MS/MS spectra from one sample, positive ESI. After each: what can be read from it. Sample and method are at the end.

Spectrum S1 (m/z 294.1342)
strong (>30%): 208.0970 [C11H14NO3+ loss of C4H6O2] 294.1338 [precursor]
medium (5-30%): 87.0447 [C4H7O2+] 158.0600 [C10H8NO+ loss of C5H12O4] 190.0863 [C11H12NO2+ loss of C4H8O3] 221.1175 [C13H17O3+ loss of C2H3NO2]
weak (<5%): 99.0444 [C5H7O2+ loss of C10H13NO3] 105.9781 111.0446 [C6H7O2+ loss of C9H13NO3] 153.0547 [C8H9O3+ loss of C7H11NO2] 161.0963 [C11H13O+ loss of C4H7NO4] 199.0607 203.1071 [C13H15O2+ loss of C2H5NO3] 213.0756 241.0704 251.7163 259.0807 259.8793
Interpretation: Ion formula C15H20NO5+; adduct and structure open. (p = 0.98). It comes off at 1.1 min.

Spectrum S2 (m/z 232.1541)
strong (>30%): 85.0290 [C4H5O2+ loss of C7H17NO2] 232.1542 [precursor]
medium (5-30%): 86.0970 [C5H12N+ loss of C6H10O4] 87.1003 100.9916 173.0807 [C8H13O4+ loss of C3H9N] 190.9862 208.9969
weak (<5%): 119.0017 128.9862 144.1015 144.9807 146.9965 162.9913 165.0066 172.9760
Interpretation: Level 3: CAR 4:0 | C11H21NO4 | [M+H]+. It comes off at 1.2 min.

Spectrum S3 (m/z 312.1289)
strong (>30%): 97.0289 [C5H5O2+] 127.0392 [C6H7O3+ loss of C5H15NO6] 145.0496 [C6H9O4+ loss of C5H13NO5] 231.0499 [C9H11O7+ loss of C2H11NO2]
medium (5-30%): 81.0341 [C5H5O+] 85.0290 [C4H5O2+] 87.0082 [C3H3O3+] 99.0445 [C5H7O2+] 105.0187 [C3H5O4+] 109.0287 [C6H5O2+] 249.0608 [C9H13O8+ loss of C2H9NO]
weak (<5%): 87.0445 213.0394
Interpretation: C11H22NO9+; most likely C11H18O9 as [M+NH4]+. No structure assigned. (p = 0.98). It comes off at 1.2 min.
Structure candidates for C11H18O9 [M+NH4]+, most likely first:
  CCOC1OC(COC(=O)CC(=O)O)C(O)C(O)C1O (in silico) (19%)
  not listed (81%)

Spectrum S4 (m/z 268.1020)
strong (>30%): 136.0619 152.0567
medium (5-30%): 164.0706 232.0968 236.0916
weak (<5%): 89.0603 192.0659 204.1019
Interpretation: Not annotated. It comes off at 0.9 min.

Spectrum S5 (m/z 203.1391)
strong (>30%): 84.0450 [C4H6NO+ loss of C5H13NO2] 130.0500 [C5H8NO3+ loss of C4H11N] 186.1125 [C9H16NO3+ loss of NH3]
medium (5-30%): 157.1336 [C8H17N2O+ loss of CH2O2] 203.1391 [precursor]
weak (<5%): 84.9599 95.0861 [C7H11+ loss of C2H8N2O3] 102.0554 107.0856 109.1013 133.1012 147.1167
Interpretation: C9H19N2O3+; most likely C9H18N2O3 as [M+H]+. No structure assigned. (p = 0.97). It comes off at 1.3 min.

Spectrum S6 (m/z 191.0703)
strong (>30%): 159.0440 [C10H7O2+ loss of CH4O] 191.0702 [precursor]
medium (5-30%): 119.0858 [C9H11+ loss of C2O3] 131.0493 [C9H7O+ loss of C2H4O2]
weak (<5%): 79.0548 [C6H7+ loss of C5H4O3] 91.0547 [C7H7+ loss of C4H4O3] 95.0496 [C6H7O+ loss of C5H4O2] 103.0546 [C8H7+ loss of C3H4O3] 132.0571 135.0805 [C9H11O+ loss of C2O2] 149.0598 [C9H9O2+ loss of C2H2O]
Interpretation: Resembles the [M+H-H2O]+ spectrum of Sinapyl alcohol (COc1cc(C=CCO)cc(OC)c1O, m/z 193.0859); the precursor differs by -H2. Ion formula C11H11O3+. Treat the relationship as a lead only. It comes off at 1.2 min.

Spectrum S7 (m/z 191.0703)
strong (>30%): 159.0440 [C10H7O2+ loss of CH4O] 191.0702 [precursor]
medium (5-30%): 119.0858 [C9H11+ loss of C2O3] 131.0492 [C9H7O+ loss of C2H4O2]
weak (<5%): 79.0548 91.0547 95.0496 [C6H7O+ loss of C5H4O2] 103.0546 [C8H7+ loss of C3H4O3] 132.0571 135.0805 149.0598
Interpretation: Ion formula C11H11O3+; adduct and structure open. (p = 1.00). It comes off at 1.1 min.

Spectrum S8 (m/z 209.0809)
strong (>30%): 149.0597 [C9H9O2+ loss of C2H4O2] 177.0546 [C10H9O3+ loss of CH4O] 195.0652 [C10H11O4+ loss of CH2]
medium (5-30%): 93.0704 [C7H9+ loss of C4H4O4] 121.0650 [C8H9O+ loss of C3H4O3] 131.0492 [C9H7O+ loss of C2H6O3] 135.0441 [C8H7O2+ loss of C3H6O2] 159.0440 [C10H7O2+ loss of CH6O2] 191.0702 [C11H11O3+ loss of H2O] 209.0808 [precursor]
weak (<5%): 91.0547 103.0545 105.0703 107.0494 [C7H7O+ loss of C4H6O3] 133.0649 [C9H9O+ loss of C2H4O3] 134.0363 148.0520
Interpretation: Ion formula C11H13O4+; adduct and structure open. (p = 1.00). It comes off at 0.9 min.

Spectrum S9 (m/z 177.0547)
strong (>30%): 93.0704 [C7H9+ loss of C3O3] 121.0650 [C8H9O+ loss of C2O2] 149.0598 [C9H9O2+ loss of CO] 177.0546 [precursor]
medium (5-30%): 91.0547 [C7H7+ loss of C3H2O3] 95.0496 [C6H7O+ loss of C4H2O2] 105.0703 [C8H9+ loss of C2O3] 128.9509 135.9455 146.9614 159.0441 [C10H7O2+ loss of H2O]
weak (<5%): 79.0548 88.9691 90.9482 103.0546 [C8H7+ loss of C2H2O3] 107.0494 107.9508 125.9612 131.0486 [C9H7O+ loss of CH2O2] 135.0441 153.9558 158.9614
Interpretation: Best ion formula, uncertain: C10H9O3+. (p = 0.72). It comes off at 0.9 min.

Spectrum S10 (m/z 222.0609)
strong (>30%): 97.0288 [C5H5O2+ loss of C2H7NO5] 113.0237 [C5H5O3+ loss of C2H7NO4] 143.0340 [C6H7O4+ loss of CH5NO3] 169.0132 [C7H5O5+ loss of 2 H2O + NH3] 222.0596 [precursor]
medium (5-30%): 85.0289 [C4H5O2+ loss of C3H7NO5] 95.0134 [C5H3O2+ loss of C2H9NO5] 119.0496 123.0081 125.0235 [C6H5O3+ loss of CH7NO4] 141.0183 [C6H5O4+ loss of CH7NO3] 153.9805 178.1235 187.0238 [C7H7O6+ loss of H2O + NH3] 190.0510
weak (<5%): 86.0606 127.0932 162.0551 190.0855 204.0654 204.1003 204.1825
Interpretation: C7H12NO7+; most likely C7H8O7 as [M+NH4]+. No structure assigned. (p = 0.97). It comes off at 1.3 min.

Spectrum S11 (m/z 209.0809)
strong (>30%): 149.0597 [C9H9O2+ loss of C2H4O2] 177.0546 [C10H9O3+ loss of CH4O] 195.0652 [C10H11O4+ loss of CH2]
medium (5-30%): 93.0704 [C7H9+ loss of C4H4O4] 121.0650 [C8H9O+ loss of C3H4O3] 131.0493 [C9H7O+ loss of C2H6O3] 135.0441 [C8H7O2+ loss of C3H6O2] 159.0440 [C10H7O2+ loss of CH6O2] 191.0702 [C11H11O3+ loss of H2O] 209.0808 [precursor]
weak (<5%): 91.0548 105.0703 107.0495 [C7H7O+ loss of C4H6O3] 133.0649 [C9H9O+ loss of C2H4O3] 134.0363 148.0519
Interpretation: Ion formula C11H13O4+; adduct and structure open. May be an in-source fragment. (p = 1.00). It comes off at 1.2 min.

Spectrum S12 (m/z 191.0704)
strong (>30%): 159.0440 [C10H7O2+ loss of CH4O] 191.0702 [precursor]
medium (5-30%): 119.0858 [C9H11+ loss of C2O3] 131.0493 [C9H7O+ loss of C2H4O2]
weak (<5%): 77.0391 [C6H5+ loss of C5H6O3] 79.0548 [C6H7+ loss of C5H4O3] 91.0547 [C7H7+ loss of C4H4O3] 95.0496 [C6H7O+ loss of C5H4O2] 103.0546 [C8H7+ loss of C3H4O3] 132.0571 135.0805 [C9H11O+ loss of C2O2] 149.0598 [C9H9O2+ loss of C2H2O]
Interpretation: Level 3: related to the [M+H-H2O]+ ion of Sinapyl alcohol, COc1cc(C=CCO)cc(OC)c1O, with -H2 (-2.0157 Da). Ion formula C11H11O3+. The scaffold is a hypothesis. It comes off at 1.1 min.

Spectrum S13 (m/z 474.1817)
strong (>30%): 85.0290 [C4H5O2+] 97.0289 [C5H5O2+] 105.0186 [C3H5O4+] 127.0391 [C6H7O3+] 145.0496 [C6H9O4+] 231.0496 [C9H11O7+]
medium (5-30%): 81.0341 [C5H5O+] 87.0085 [C3H3O3+] 99.0446 [C5H7O2+] 109.0288 [C6H5O2+] 159.0293 [C6H7O5+] 213.0405 [C9H9O6+] 249.0608 [C9H13O8+]
weak (<5%): 340.9697 387.0628
Interpretation: C17H32NO14+; most likely C17H28O14 as [M+NH4]+. No structure assigned. Likely class: Organooxygen compounds. (p = 0.98). It comes off at 1.2 min.

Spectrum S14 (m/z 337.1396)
strong (>30%): 130.0500 [C5H8NO3+] 208.0970 [C11H14NO3+ loss of C5H7NO3]
medium (5-30%): 85.0289 [C4H5O2+] 102.0554 [C4H8NO2+] 337.1395 [precursor]
weak (<5%): 84.0449 190.0863 200.9747 320.1140 [C16H18NO6+ loss of NH3]
Interpretation: Best ion formula, uncertain: C16H21N2O6+. (p = 0.81). It comes off at 1.2 min.

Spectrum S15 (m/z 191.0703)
strong (>30%): 159.0439 [C10H7O2+ loss of CH4O] 191.0701 [precursor]
medium (5-30%): 119.0857 [C9H11+ loss of C2O3] 131.0492 [C9H7O+ loss of C2H4O2]
weak (<5%): 77.0391 79.0548 91.0547 95.0496 [C6H7O+ loss of C5H4O2] 103.0545 [C8H7+ loss of C3H4O3] 132.0569 135.0804 149.0597
Interpretation: Ion formula C11H11O3+; adduct and structure open. (p = 1.00). It comes off at 1.0 min.

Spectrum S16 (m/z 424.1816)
strong (>30%): 209.0809 [C11H13O4+]
medium (5-30%): 149.0599 [C9H9O2+] 177.0546 [C10H9O3+] 195.0654 [C10H11O4+]
weak (<5%): 135.0442 181.0861 191.0702 227.0912
Interpretation: C17H30NO11+; most likely C17H26O11 as [M+NH4]+. No structure assigned. (p = 0.99). It comes off at 1.3 min.
Structure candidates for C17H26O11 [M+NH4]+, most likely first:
  Ipolamiide, COC(=O)C1=COC(OC2OC(CO)C(O)C(O)C2O)C2C(C)(O)CCC12O (29%)
  5,9-epi-penstemoside, COC(=O)C1=COC(OC2OC(CO)C(O)C(O)C2O)C2C(C)CC(O)C12O (6%)
  Shanzhiside methyl ester, COC(=O)C1=COC(OC2OC(CO)C(O)C(O)C2O)C2C1C(O)CC2(C)O (6%)
  not listed (59%)

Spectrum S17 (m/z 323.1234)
strong (>30%): 208.0968 [C11H14NO3+ loss of C4H5NO3] 323.1237 [precursor]
medium (5-30%): 234.1123 [C13H16NO3+ loss of C2H3NO3] 261.1236 [C14H17N2O3+ loss of CH2O3] 277.1185 [C14H17N2O4+ loss of CH2O2] 279.1339 [C14H19N2O4+ loss of CO2] 305.1134 [C15H17N2O5+ loss of H2O] 306.0970 [C15H16NO6+ loss of NH3]
weak (<5%): 136.0755 158.0599 176.1071 190.0866 [C11H12NO2+ loss of C4H7NO4] 245.1643 288.0859 305.1855 311.1425
Interpretation: C15H19N2O6+; most likely C15H18N2O6 as [M+H]+. No structure assigned. Likely class: Carboxylic acids and derivatives. (p = 0.72). It comes off at 1.2 min.

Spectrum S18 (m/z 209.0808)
strong (>30%): 149.0597 [C9H9O2+ loss of C2H4O2] 177.0546 [C10H9O3+ loss of CH4O] 195.0652 [C10H11O4+ loss of CH2]
medium (5-30%): 93.0703 [C7H9+ loss of C4H4O4] 107.0495 [C7H7O+ loss of C4H6O3] 121.0650 [C8H9O+ loss of C3H4O3] 131.0492 [C9H7O+ loss of C2H6O3] 135.0441 [C8H7O2+ loss of C3H6O2] 159.0440 [C10H7O2+ loss of CH6O2] 191.0702 [C11H11O3+ loss of H2O] 209.0808 [precursor]
weak (<5%): 91.0547 95.0496 103.0545 105.0703 133.0649 134.0363 148.0519
Interpretation: Ion formula C11H13O4+; adduct and structure open. (p = 1.00). It comes off at 1.0 min.

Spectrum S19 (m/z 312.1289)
strong (>30%): 97.0289 [C5H5O2+] 127.0391 [C6H7O3+ loss of C5H15NO6] 145.0496 [C6H9O4+ loss of C5H13NO5] 231.0500 [C9H11O7+ loss of C2H11NO2]
medium (5-30%): 81.0341 [C5H5O+] 85.0290 [C4H5O2+] 87.0082 [C3H3O3+] 99.0445 [C5H7O2+] 105.0186 [C3H5O4+] 109.0286 [C6H5O2+] 249.0606 [C9H13O8+ loss of C2H9NO]
weak (<5%): 87.0446 213.0399 280.1185
Interpretation: C11H22NO9+; most likely C11H18O9 as [M+NH4]+. No structure assigned. (p = 0.98). It comes off at 1.3 min.
Structure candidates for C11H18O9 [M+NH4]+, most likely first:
  CCOC1OC(COC(=O)CC(=O)O)C(O)C(O)C1O (in silico) (19%)
  not listed (81%)

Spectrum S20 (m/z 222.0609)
strong (>30%): 97.0288 [C5H5O2+ loss of C2H7NO5] 113.0236 [C5H5O3+ loss of C2H7NO4] 141.0183 [C6H5O4+ loss of CH7NO3] 143.0340 [C6H7O4+ loss of CH5NO3] 169.0131 [C7H5O5+ loss of 2 H2O + NH3] 222.0600 [precursor]
medium (5-30%): 95.0133 [C5H3O2+ loss of C2H9NO5] 119.0493 123.0079 125.0237 [C6H5O3+ loss of CH7NO4] 163.0390 178.1230 187.0240 [C7H7O6+ loss of H2O + NH3] 190.0504
weak (<5%): 81.0706 111.9688 126.0650 138.0549 139.9628 185.1700 204.1829
Interpretation: C7H12NO7+; most likely C7H8O7 as [M+NH4]+. No structure assigned. (p = 0.97). It comes off at 1.2 min.

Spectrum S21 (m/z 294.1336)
strong (>30%): 208.0969 [C11H14NO3+ loss of C4H6O2] 294.1335 [precursor]
medium (5-30%): 87.0446 [C4H7O2+] 158.0601 [C10H8NO+ loss of C5H12O4] 190.0863 [C11H12NO2+ loss of C4H8O3]
weak (<5%): 99.0445 176.0706
Interpretation: Ion formula C15H20NO5+; adduct and structure open. (p = 0.98). It comes off at 1.2 min.

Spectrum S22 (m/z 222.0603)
strong (>30%): 113.0237 [C5H5O3+ loss of C2H7NO4] 141.0183 [C6H5O4+ loss of CH7NO3] 143.0341 [C6H7O4+ loss of CH5NO3] 169.0132 [C7H5O5+ loss of 2 H2O + NH3] 190.0501
medium (5-30%): 82.9506 91.0547 97.0289 [C5H5O2+ loss of C2H7NO5] 119.0496 123.0080 125.0238 [C6H5O3+ loss of CH7NO4] 128.9963 135.0441 139.9631 153.9809 162.0553 163.1221 178.1234 187.0239 [C7H7O6+ loss of H2O + NH3] 204.0662 204.1025 222.0604 [precursor]
Interpretation: C7H12NO7+; most likely C7H8O7 as [M+NH4]+. No structure assigned. (p = 0.95). It comes off at 1.1 min.

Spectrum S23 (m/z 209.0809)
strong (>30%): 149.0597 [C9H9O2+ loss of C2H4O2] 177.0546 [C10H9O3+ loss of CH4O] 195.0652 [C10H11O4+ loss of CH2]
medium (5-30%): 93.0703 [C7H9+ loss of C4H4O4] 107.0495 [C7H7O+ loss of C4H6O3] 121.0650 [C8H9O+ loss of C3H4O3] 131.0492 [C9H7O+ loss of C2H6O3] 135.0441 [C8H7O2+ loss of C3H6O2] 159.0440 [C10H7O2+ loss of CH6O2] 191.0702 [C11H11O3+ loss of H2O] 209.0808 [precursor]
weak (<5%): 91.0547 105.0703 121.0287 133.0648 [C9H9O+ loss of C2H4O3] 134.0363 148.0517 173.0234
Interpretation: Ion formula C11H13O4+; adduct and structure open. May be an in-source fragment. (p = 1.00). It comes off at 1.2 min.

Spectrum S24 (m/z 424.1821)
strong (>30%): 209.0809 [C11H13O4+]
medium (5-30%): 149.0599 [C9H9O2+] 177.0547 [C10H9O3+] 195.0654 [C10H11O4+]
weak (<5%): 135.0441 191.0696
Interpretation: C17H30NO11+; most likely C17H26O11 as [M+NH4]+. No structure assigned. (p = 0.99). It comes off at 1.2 min.
Structure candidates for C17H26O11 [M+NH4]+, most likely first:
  Ipolamiide, COC(=O)C1=COC(OC2OC(CO)C(O)C(O)C2O)C2C(C)(O)CCC12O (29%)
  5,9-epi-penstemoside, COC(=O)C1=COC(OC2OC(CO)C(O)C(O)C2O)C2C(C)CC(O)C12O (6%)
  Shanzhiside methyl ester, COC(=O)C1=COC(OC2OC(CO)C(O)C(O)C2O)C2C1C(O)CC2(C)O (6%)
  not listed (59%)

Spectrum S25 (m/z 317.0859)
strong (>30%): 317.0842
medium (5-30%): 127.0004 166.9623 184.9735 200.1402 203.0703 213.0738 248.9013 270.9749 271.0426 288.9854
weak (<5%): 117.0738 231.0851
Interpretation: Not annotated. It comes off at 1.0 min.

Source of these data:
Organism or sample type: Stachytarpheta cayennensis
MS platform: Q Exactive
Latitude and longitude as deposited: 21.62 N, 158.02 W
Method: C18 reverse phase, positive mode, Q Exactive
Extract: methanol-water (4:1)
Material: plant
Title: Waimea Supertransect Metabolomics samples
